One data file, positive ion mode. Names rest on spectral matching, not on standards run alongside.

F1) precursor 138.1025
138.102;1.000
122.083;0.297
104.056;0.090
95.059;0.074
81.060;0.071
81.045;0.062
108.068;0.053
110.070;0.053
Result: Ion C7H12N3+, likely [M+H]+ of C7H11N3; structure open. Estimated probability 0.94. Retention 9.1 min.
Peak formulas, by exact mass: m/z 81.045 C4H5N2+ (loss of C3H7N) | m/z 108.068 C6H8N2+• | m/z 122.083 C7H10N2+• | m/z 138.102 C7H12N3+ (precursor)

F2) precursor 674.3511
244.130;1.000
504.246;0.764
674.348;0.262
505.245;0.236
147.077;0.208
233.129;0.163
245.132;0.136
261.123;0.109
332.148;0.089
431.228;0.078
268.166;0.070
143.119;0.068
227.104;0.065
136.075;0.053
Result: Ion C32H48N7O9+, likely [M+H]+ of C32H47N7O9; structure open. Estimated probability 0.96. Retention 2.4 min.
Peak formulas, by exact mass: m/z 136.075 C8H10NO+ | m/z 147.077 C5H11N2O3+ | m/z 233.129 C13H17N2O2+ | m/z 261.123 C14H17N2O3+ | m/z 268.166 C13H22N3O3+ | m/z 504.246 C24H34N5O7+ | m/z 674.348 C32H48N7O9+ (precursor)
Chance of each structure for C32H47N7O9 [M+H]+: CC(N)C(=O)NC(C(=O)N1CCCC1C(=O)NC(Cc1ccc(O)cc1)C(=O)N1CCCC1C(=O)NC(CCC(N)=O)C(=O)O)C(C)C: 51% | not listed: 49%

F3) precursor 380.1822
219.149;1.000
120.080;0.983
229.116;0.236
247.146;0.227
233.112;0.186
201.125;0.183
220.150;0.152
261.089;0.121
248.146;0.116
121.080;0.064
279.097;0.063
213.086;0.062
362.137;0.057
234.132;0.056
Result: Ion C18H26N3O6+, likely [M+H]+ of C18H25N3O6; structure open. Estimated probability 0.95. Retention 1.4 min.
Peak formulas, by exact mass: m/z 120.080 C8H10N+ | m/z 201.125 C12H15N3+• | m/z 213.086 C9H13N2O4+ | m/z 219.149 C13H19N2O+ | m/z 233.112 C9H17N2O5+ | m/z 234.132 C10H20NO5+ | m/z 261.089 C16H11N3O+• | m/z 279.097 C13H15N2O5+
Chance of each structure for C18H25N3O6 [M+H]+: Phe-Val-Asp, CC(C)C(NC(=O)C(N)Cc1ccccc1)C(=O)NC(CC(=O)O)C(=O)O: 19% | not listed: 81%

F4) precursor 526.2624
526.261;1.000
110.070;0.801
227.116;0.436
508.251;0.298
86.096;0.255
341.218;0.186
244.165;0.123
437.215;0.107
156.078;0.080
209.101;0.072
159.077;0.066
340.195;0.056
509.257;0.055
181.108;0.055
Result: Ion C22H36N7O8+, likely [M+H]+ of C22H35N7O8; structure open. Estimated probability 0.94. Retention 0.7 min.
Peak formulas, by exact mass: m/z 86.096 C5H12N+ | m/z 110.070 C5H8N3+ | m/z 159.077 C6H11N2O3+ | m/z 181.108 C8H13N4O+ | m/z 209.101 C8H17O6+ | m/z 227.116 C12H13N5+• | m/z 244.165 C11H22N3O3+ | m/z 437.215 C19H29N6O6+ (loss of C3H7NO2) | m/z 508.251 C22H34N7O7+ (loss of H2O) | m/z 526.261 C22H36N7O8+ (precursor)
Chance of each structure for C22H35N7O8 [M+H]+: CCC(C)C(NC(=O)CNC(=O)C(N)CCC(=O)O)C(=O)NC(Cc1cnc[nH]1)C(=O)NC(C)C(=O)O (in silico): 14% | CC(C)CC(NC(=O)CNC(=O)C(N)CCC(=O)O)C(=O)NC(Cc1cnc[nH]1)C(=O)NC(C)C(=O)O: 8% | not listed: 78%

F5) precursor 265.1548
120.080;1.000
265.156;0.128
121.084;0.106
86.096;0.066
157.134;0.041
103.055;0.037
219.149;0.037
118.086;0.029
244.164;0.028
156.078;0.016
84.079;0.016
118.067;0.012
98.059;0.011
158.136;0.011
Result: C14H20N2O3, seen as [M+H]+. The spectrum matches Phenylalanylvaline, CC(C)C(NC(=O)C(N)Cc1ccccc1)C(=O)O (MSI level 2). Retention 1.6 min.
Peak formulas, by exact mass: m/z 86.096 C5H12N+ | m/z 103.055 C8H7+ | m/z 118.086 C5H12NO2+ (*NC(C(=O)O)C(C)C) | m/z 120.080 C8H10N+ phenylalanine immonium | m/z 219.149 C13H19N2O+ (loss of CH2O2) | m/z 265.156 C14H21N2O3+ (precursor)

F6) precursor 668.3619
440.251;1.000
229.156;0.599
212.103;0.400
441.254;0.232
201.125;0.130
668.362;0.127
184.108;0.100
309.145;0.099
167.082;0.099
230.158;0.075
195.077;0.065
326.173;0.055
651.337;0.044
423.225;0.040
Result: Ion C30H50N7O10+, likely [M+H]+ of C30H49N7O10; structure open. Likely class: Peptidomimetics. Estimated probability 0.98. Retention 2.6 min.
Peak formulas, by exact mass: m/z 167.082 C8H11N2O2+ | m/z 184.108 C8H14N3O2+ | m/z 195.077 C9H11N2O3+ | m/z 212.103 C9H14N3O3+ | m/z 326.173 C16H20N7O+ | m/z 440.251 C20H34N5O6+ | m/z 651.337 C30H47N6O10+ (loss of NH3) | m/z 668.362 C30H50N7O10+ (precursor)

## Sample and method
Organism or sample type: Escherichia coli
MS platform: maXis 4G
Preparation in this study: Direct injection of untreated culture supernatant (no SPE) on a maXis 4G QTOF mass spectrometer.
Sample metadata: setting: American Gut bloom isolates; material: culture supernatant; method: direct injection, maXis 4G; extract: untreated, no SPE
Data set: AMG Bloom Attack untreated supernatant
MassIVE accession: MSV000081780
